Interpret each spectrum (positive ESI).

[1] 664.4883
48.0010 (I=95); 124.1268 (I=92); 137.1351 (I=99); 138.0570 (I=120); 165.1629 (I=149) C12H21+; 180.9958 (I=95); 221.1886 (I=132) C15H25O+; 225.2370 (I=93); 239.2335 (I=143); 253.9989 (I=92); 264.1372 (I=92); 268.2613 (I=149) C17H34NO+; 273.1025 (I=92); 289.1382 (I=96); 299.1228 (I=102); 299.2559 (I=180) C18H35O3+; 321.2408 (I=93) C20H33O3+; 330.1479 (I=112); 337.1735 (I=95); 453.1721 (I=95); 455.1114 (I=93); 518.0565 (I=121); 523.4675 (I=1000); 524.4775 (I=523); 525.4788 (I=129); 622.0264 (I=626); 622.0985 (I=109); 645.0730 (I=98)
Result: Level 3: PE 30:0 | C35H70NO8P | [M+H]+. Eluted at 2.3 min.

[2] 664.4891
97.1044 (I=149); 111.1145 (I=169); 139.1101 (I=124) C9H15O+; 148.0552 (I=138); 151.1477 (I=118) C11H19+; 168.0004 (I=136); 174.0807 (I=120); 215.0737 (I=120); 222.0083 (I=114); 231.1727 (I=116) C16H23O+; 237.1159 (I=112); 251.1401 (I=138) C11H24O4P+; 326.1978 (I=107) C17H28NO5+; 362.0717 (I=145); 383.2238 (I=112) C17H36O7P+; 395.2352 (I=114); 467.2304 (I=118); 520.6206 (I=136); 522.4500 (I=134); 523.4673 (I=754); 525.4620 (I=169); 527.9482 (I=136); 540.0099 (I=198); 563.4811 (I=120) C32H68O5P+ loss of C3H3NO3; 622.0277 (I=1000); 622.0958 (I=215); 623.0422 (I=182); 624.0278 (I=192)
Result: PE 30:0, C35H70NO8P, [M+H]+; phosphatidylethanolamine by its class-specific fragments. Eluted at 3.6 min.

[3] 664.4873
165.1601 (I=47); 183.1167 (I=57); 211.2031 (I=70); 247.2018 (I=82); 254.2392 (I=66); 257.9929 (I=48); 268.2581 (I=98); 269.2671 (I=68); 274.9050 (I=46); 300.2165 (I=52) C16H30NO4+; 321.2392 (I=52) C20H33O3+; 325.2249 (I=55); 335.1429 (I=104); 335.2212 (I=61) C20H31O4+; 336.2902 (I=47) C21H38NO2+; 337.2321 (I=111); 343.2212 (I=66); 349.2509 (I=45); 351.2462 (I=98); 355.1935 (I=51); 361.1987 (I=92); 365.2284 (I=66); 453.2567 (I=85) C21H42O8P+; 523.4677 (I=1000); 523.5870 (I=53); 524.4742 (I=389); 525.4744 (I=48); 622.0273 (I=188)
Result: phosphatidylethanolamine; PE 30:0; C35H70NO8P; [M+H]+. Eluted at 6.8 min.

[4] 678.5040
95.0851 (I=63) C7H11+; 109.0997 (I=82) C8H13+; 111.1165 (I=39); 123.1156 (I=40); 125.1312 (I=44) C9H17+; 137.1334 (I=29); 139.1465 (I=32); 151.1446 (I=30); 207.2053 (I=26); 221.2253 (I=34); 239.2343 (I=22); 268.2613 (I=73) C17H34NO+; 282.2799 (I=29); 283.2825 (I=41); 299.2548 (I=92) C18H35O3+; 313.2730 (I=81) C19H37O3+; 365.1361 (I=109); 366.1385 (I=34); 395.2430 (I=28); 440.2747 (I=26); 535.4657 (I=34); 536.4832 (I=35); 537.4849 (I=1000) C34H65O4+ loss of C2H8NO4P; 538.3805 (I=23); 538.4872 (I=427); 538.5872 (I=48); 539.4882 (I=89); 540.4904 (I=27)
Result: Level 3: PE 31:0 | C36H72NO8P | [M+H]+. Eluted at 2.5 min.

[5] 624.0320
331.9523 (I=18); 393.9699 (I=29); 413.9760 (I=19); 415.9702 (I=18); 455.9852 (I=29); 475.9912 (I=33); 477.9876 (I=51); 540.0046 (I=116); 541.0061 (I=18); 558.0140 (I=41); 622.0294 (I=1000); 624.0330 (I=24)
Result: Not annotated. Eluted at 4.3 min.

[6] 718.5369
95.0856 (I=40); 97.1005 (I=47) C7H13+; 109.0983 (I=34); 123.1164 (I=81) C9H15+; 125.0047 (I=51); 135.1192 (I=39); 137.1325 (I=29); 151.1494 (I=48) C11H19+; 151.1673 (I=37); 184.0733 (I=1000) C5H15NO4P+; 185.0775 (I=115); 221.2390 (I=29); 239.2340 (I=43); 265.2532 (I=35); 308.2924 (I=43) C20H38NO+; 312.2503 (I=33); 313.2691 (I=108); 314.2786 (I=40); 339.2906 (I=47) C21H39O3+; 537.4844 (I=50); 575.4992 (I=75); 575.7625 (I=29); 576.4987 (I=42) C36H66NO4+ loss of C3H11O4P; 577.5179 (I=686) C37H69O4+ loss of C2H8NO4P; 577.6395 (I=28); 578.5195 (I=367); 579.5242 (I=49); 718.5382 (I=77) precursor
Result: Composition C39H77NO8P+; not identified further. Likely class: Glycerophospholipids. Eluted at 3.3 min.

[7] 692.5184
95.0825 (I=73); 109.1001 (I=122) C8H13+; 111.1136 (I=114); 121.1011 (I=68) C9H13+; 151.1416 (I=49); 184.0711 (I=252); 202.0761 (I=50); 207.2104 (I=76) C15H27+; 237.2159 (I=81); 239.2370 (I=68) C16H31O+; 243.2331 (I=51) C15H31O2+; 282.2772 (I=114) C18H36NO+; 313.2740 (I=83) C19H37O3+; 314.2768 (I=70); 327.2292 (I=60); 351.2524 (I=61) C21H35O4+; 363.2798 (I=61); 365.2740 (I=50); 366.1482 (I=103); 523.4746 (I=57) C33H63O4+ loss of C4H12NO4P; 549.4812 (I=737); 549.5527 (I=62); 550.4922 (I=334) C31H69NO4P+ loss of C6H6O4; 550.5849 (I=84); 551.4996 (I=1000); 552.5022 (I=483); 553.5096 (I=92); 692.5284 (I=87) precursor
Result: Composition C37H75NO8P+; not identified further. Likely class: Glycerophospholipids. Eluted at 6.8 min.

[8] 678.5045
95.0842 (I=39); 97.1006 (I=23); 109.1003 (I=38); 111.1165 (I=74) C8H15+; 123.1167 (I=52) C9H15+; 137.1331 (I=24); 147.0828 (I=19); 151.1477 (I=21); 152.1561 (I=18); 184.0741 (I=24); 221.2219 (I=19); 225.2174 (I=19); 239.2367 (I=46) C16H31O+; 268.2589 (I=73); 269.2712 (I=17); 282.2778 (I=124) C18H36NO+; 299.2553 (I=59) C18H35O3+; 313.2796 (I=37); 331.1852 (I=21); 337.1114 (I=20); 345.2364 (I=19); 365.1351 (I=43); 454.2955 (I=22); 535.4642 (I=30); 537.4847 (I=1000) C34H65O4+ loss of C2H8NO4P; 538.4902 (I=462); 539.4940 (I=112); 540.5327 (I=20)
Result: Lipid: PE 31:0 (C36H72NO8P, [M+H]+). Only the total of carbons and double bonds is known. Eluted at 2.6 min.

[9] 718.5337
102.0697 (I=57); 104.1073 (I=80) C5H14NO+; 109.1054 (I=52); 121.1020 (I=59) C9H13+; 123.1179 (I=47) C9H15+; 125.1326 (I=69) C9H17+; 135.1171 (I=86) C10H15+; 149.0216 (I=42) C8H5O3+; 155.0111 (I=48); 184.0724 (I=1000) C5H15NO4P+; 185.0777 (I=59); 195.0074 (I=55); 239.2335 (I=113); 265.2513 (I=102) C18H33O+; 300.8026 (I=50); 301.1357 (I=149); 308.2938 (I=82) C20H38NO+; 309.2846 (I=42); 313.2753 (I=48) C19H37O3+; 355.9549 (I=48); 363.2903 (I=43) C23H39O3+; 421.2324 (I=68) C20H38O7P+; 483.3286 (I=49); 537.4977 (I=96) C38H65O+ loss of CH12NO7P; 575.4974 (I=111); 577.5178 (I=739) C37H69O4+ loss of C2H8NO4P; 578.5203 (I=353); 579.5204 (I=97)
Result: Composition C39H77NO8P+; not identified further. Eluted at 6.6 min.

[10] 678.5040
95.0863 (I=32); 97.1043 (I=24); 109.1010 (I=95) C8H13+; 111.1172 (I=77) C8H15+; 123.1147 (I=58); 125.1334 (I=24); 137.1326 (I=64) C10H17+; 152.1504 (I=20); 207.2118 (I=29); 221.2254 (I=25); 225.2188 (I=23); 239.2361 (I=80) C16H31O+; 240.2423 (I=25); 268.2607 (I=60) C17H34NO+; 282.2799 (I=42) C18H36NO+; 299.2578 (I=57) C18H35O3+; 313.2722 (I=32); 343.2195 (I=27); 351.2446 (I=27); 365.1357 (I=67); 371.2290 (I=18); 509.4543 (I=35); 535.4736 (I=33); 536.4742 (I=27); 537.4200 (I=20); 537.4849 (I=1000) C34H65O4+ loss of C2H8NO4P; 538.4913 (I=512); 539.4946 (I=143)
Result: [M+H]+ of PE 31:0, C36H72NO8P (rule-based lipid annotation). Eluted at 6.5 min.

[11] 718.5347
95.0844 (I=50) C7H11+; 96.0864 (I=36); 121.1019 (I=82) C9H13+; 135.1163 (I=55) C10H15+; 137.1327 (I=34); 149.1296 (I=39); 184.0722 (I=663) C5H15NO4P+; 185.0786 (I=36); 195.0042 (I=43) C5H8O6P+; 239.2355 (I=142) C16H31O+; 247.2390 (I=48); 265.2517 (I=70) C18H33O+; 299.2608 (I=42); 308.2918 (I=49) C20H38NO+; 313.2708 (I=51) C19H37O3+; 321.2774 (I=49) C21H37O2+; 327.2289 (I=44); 328.2349 (I=35); 339.2878 (I=59) C21H39O3+; 454.2880 (I=32); 537.4834 (I=99); 550.4702 (I=33); 575.5005 (I=331); 576.5026 (I=74); 577.5149 (I=1000); 578.5196 (I=335); 579.5210 (I=91); 718.5290 (I=58)
Result: Composition C39H77NO8P+; not identified further. Likely class: Glycerophospholipids. Eluted at 2.7 min.

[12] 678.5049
95.0865 (I=27); 97.0995 (I=25); 109.0992 (I=47); 111.1180 (I=39); 123.1166 (I=76) C9H15+; 123.1345 (I=19); 137.1349 (I=36); 151.1451 (I=30); 155.0082 (I=19); 211.2038 (I=23); 221.2277 (I=45) C16H29+; 225.2196 (I=34); 239.2363 (I=46) C16H31O+; 268.2619 (I=87) C17H34NO+; 269.2652 (I=32); 282.2734 (I=32); 283.2807 (I=29); 285.2484 (I=21); 297.8488 (I=18); 299.2545 (I=43); 313.2711 (I=109) C19H37O3+; 365.1373 (I=29); 366.1356 (I=20); 509.4552 (I=59) C32H61O4+ loss of C4H12NO4P; 535.4708 (I=27); 537.4874 (I=1000) C34H65O4+ loss of C2H8NO4P; 538.4908 (I=358); 539.4920 (I=118)
Result: Fragments are those of a phosphatidylethanolamine. Mass fits PE 31:0, C36H72NO8P, as [M+H]+. Eluted at 6.5 min.

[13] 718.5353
97.1043 (I=117); 109.0982 (I=154); 120.9669 (I=110) C2H2O4P+; 121.1038 (I=112); 125.1408 (I=108); 163.1509 (I=147); 166.1786 (I=136); 177.1637 (I=101) C13H21+; 184.0725 (I=332) C5H15NO4P+; 232.1073 (I=106) C10H19NO3P+; 239.2336 (I=152); 247.2397 (I=99) C18H31+; 265.2510 (I=143) C18H33O+; 308.2881 (I=141); 371.1472 (I=112); 405.0879 (I=112); 443.1695 (I=110); 528.1168 (I=106); 575.5070 (I=340) C37H67O4+ loss of C2H10NO4P; 576.4976 (I=407); 576.6779 (I=113); 577.5147 (I=1000); 578.5213 (I=532); 579.5289 (I=262); 580.5269 (I=175); 593.8399 (I=105); 696.2729 (I=120); 715.4160 (I=110)
Result: Composition C39H77NO8P+; not identified further. Likely class: Glycerophospholipids. Eluted at 2.4 min.

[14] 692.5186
95.0840 (I=148) C7H11+; 99.1183 (I=69) C7H15+; 109.0991 (I=141); 111.1163 (I=85) C8H15+; 137.1308 (I=78) C10H17+; 184.0743 (I=144); 185.0768 (I=86); 219.2061 (I=97); 220.2108 (I=86); 239.2327 (I=160); 251.2336 (I=70); 254.2489 (I=65) C16H32NO+; 268.2656 (I=128) C17H34NO+; 280.2568 (I=84); 282.2831 (I=129); 296.2929 (I=68) C19H38NO+; 299.2547 (I=124) C18H35O3+; 313.2749 (I=77) C19H37O3+; 351.2535 (I=74) C21H35O4+; 363.3013 (I=81); 365.1331 (I=119); 391.3163 (I=75); 549.4854 (I=714); 549.5943 (I=72); 550.4913 (I=387) C31H69NO4P+ loss of C6H6O4; 551.4984 (I=1000); 552.5023 (I=459); 553.5075 (I=155)
Result: Composition C37H75NO8P+; not identified further. Likely class: Glycerophospholipids. Eluted at 6.7 min.

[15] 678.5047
126.1346 (I=94); 137.1287 (I=82); 198.8598 (I=94); 229.1733 (I=89); 257.8945 (I=79); 259.0226 (I=81); 268.2607 (I=84) C17H34NO+; 282.2766 (I=127) C18H36NO+; 299.2620 (I=81); 306.0242 (I=91); 306.9254 (I=101); 308.8437 (I=75); 313.2785 (I=74); 333.1561 (I=79); 335.0163 (I=88); 337.1043 (I=75); 393.2184 (I=84); 438.2168 (I=103); 451.7685 (I=79); 455.0021 (I=75); 457.0651 (I=76); 509.4568 (I=86) C32H61O4+ loss of C4H12NO4P; 537.4860 (I=1000) C34H65O4+ loss of C2H8NO4P; 538.4268 (I=89); 538.4927 (I=320); 539.5056 (I=82) C34H67O4+ loss of C2H6NO4P; 540.4858 (I=85); 661.3092 (I=91)
Result: [M+H]+ of PE 31:0, C36H72NO8P (rule-based lipid annotation). Eluted at 6.1 min.

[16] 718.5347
95.0844 (I=41) C7H11+; 97.1006 (I=38); 109.0998 (I=54) C8H13+; 121.0995 (I=57) C9H13+; 123.1190 (I=46); 149.1327 (I=42) C11H17+; 151.1482 (I=53) C11H19+; 184.0728 (I=651) C5H15NO4P+; 184.1022 (I=45); 195.0060 (I=69); 233.2260 (I=56) C17H29+; 239.2328 (I=85); 265.2518 (I=129) C18H33O+; 266.2599 (I=46); 308.2943 (I=96) C20H38NO+; 309.3018 (I=40); 313.2735 (I=50) C19H37O3+; 325.2728 (I=38); 327.2268 (I=52); 328.2270 (I=41); 391.2865 (I=39); 537.4850 (I=133); 575.5001 (I=390); 576.5048 (I=165); 577.5157 (I=1000) C37H69O4+ loss of C2H8NO4P; 578.5201 (I=367); 579.5210 (I=145); 718.5372 (I=40) precursor
Result: Composition C39H77NO8P+; not identified further. Likely class: Glycerophospholipids. Eluted at 2.7 min.

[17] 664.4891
95.0808 (I=69); 121.0152 (I=85); 123.1140 (I=110); 124.9987 (I=83); 137.1307 (I=124) C10H17+; 162.0486 (I=77); 196.0166 (I=86) C8H7NO3P+; 203.0556 (I=68); 219.2096 (I=94) C16H27+; 239.2368 (I=81) C16H31O+; 271.0960 (I=92); 284.8154 (I=69); 299.2643 (I=144); 352.2524 (I=76); 354.3708 (I=83) C23H48NO+; 381.3040 (I=82) C23H41O4+; 423.2180 (I=68) C19H36O8P+; 523.4708 (I=1000) C33H63O4+ loss of C2H8NO4P; 523.5912 (I=89); 524.4728 (I=420); 525.4803 (I=90); 525.8633 (I=75); 526.4833 (I=92) C32H64NO4+ loss of C3H7O4P; 564.5081 (I=83) C32H71NO4P+ loss of C3O4; 621.9224 (I=92); 622.0283 (I=644); 623.0396 (I=76); 661.4578 (I=125)
Result: [M+H]+ of PE 30:0, C35H70NO8P (rule-based lipid annotation). Eluted at 3.2 min.

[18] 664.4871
95.0830 (I=66); 109.1009 (I=48) C8H13+; 123.1160 (I=74) C9H15+; 149.0216 (I=48) C8H5O3+; 155.0061 (I=46); 201.0689 (I=60); 221.2210 (I=64); 230.7375 (I=49); 239.2390 (I=49) C16H31O+; 247.1997 (I=46); 268.2645 (I=129) C17H34NO+; 269.3084 (I=50); 291.2272 (I=62); 299.2541 (I=47); 313.1513 (I=49); 320.9486 (I=49); 327.2283 (I=92); 328.2339 (I=74); 337.1061 (I=83); 343.2225 (I=47); 351.2478 (I=69); 353.1852 (I=47) C19H30O4P+; 361.2338 (I=104) C22H33O4+; 365.2160 (I=54); 523.4705 (I=1000) C33H63O4+ loss of C2H8NO4P; 524.4721 (I=377); 524.5552 (I=51); 622.0262 (I=177)
Result: [M+H]+ of PE 30:0, C35H70NO8P (rule-based lipid annotation). Eluted at 6.7 min.

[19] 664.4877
97.0992 (I=43); 109.1015 (I=215) C8H13+; 123.1152 (I=127) C9H15+; 137.1313 (I=47) C10H17+; 151.1485 (I=51) C11H19+; 211.2056 (I=69) C14H27O+; 225.2230 (I=56) C15H29O+; 254.2478 (I=48) C16H32NO+; 268.2679 (I=110); 285.2412 (I=52) C17H33O3+; 291.2312 (I=40) C19H31O2+; 299.2548 (I=118) C18H35O3+; 300.2617 (I=42); 313.2571 (I=47); 327.2318 (I=71); 328.2311 (I=43); 345.2343 (I=37); 357.2311 (I=54); 359.2138 (I=52); 365.1358 (I=38); 521.4594 (I=38); 522.4581 (I=65); 523.4714 (I=1000) C33H63O4+ loss of C2H8NO4P; 524.4711 (I=409) C32H62NO4+ loss of C3H9O4P; 524.6184 (I=37); 525.4715 (I=136); 563.5006 (I=48); 622.0196 (I=83)
Result: Lipid: PE 30:0 (C35H70NO8P, [M+H]+). Eluted at 2.7 min.

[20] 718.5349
113.1337 (I=55) C8H17+; 121.1004 (I=111) C9H13+; 123.1219 (I=66); 135.1147 (I=90); 139.1077 (I=56); 147.0782 (I=54); 149.1310 (I=78) C11H17+; 184.0728 (I=1000) C5H15NO4P+; 185.0741 (I=83); 195.0087 (I=66); 221.2152 (I=51); 239.2368 (I=113) C16H31O+; 265.2527 (I=105) C18H33O+; 282.2771 (I=95) C18H36NO+; 293.1982 (I=56); 308.2935 (I=99) C20H38NO+; 313.2747 (I=115) C19H37O3+; 321.1376 (I=53); 339.3451 (I=62); 367.6682 (I=55); 423.2872 (I=53) C21H44O6P+; 425.2361 (I=54); 537.4926 (I=110) C34H65O4+ loss of C5H12NO4P; 575.4913 (I=112); 576.5035 (I=91); 577.5157 (I=745) C37H69O4+ loss of C2H8NO4P; 578.5183 (I=471) C36H68NO4+ loss of C3H9O4P; 579.5223 (I=125)
Result: Composition C39H77NO8P+; not identified further. Likely class: Glycerophospholipids. Eluted at 6.6 min.

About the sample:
Mass spectrometer: maXis
Study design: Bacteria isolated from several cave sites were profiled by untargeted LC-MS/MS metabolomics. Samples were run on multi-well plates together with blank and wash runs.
Run type: blank
Data set: Cave Bacteria Metabolic Profiling
MassIVE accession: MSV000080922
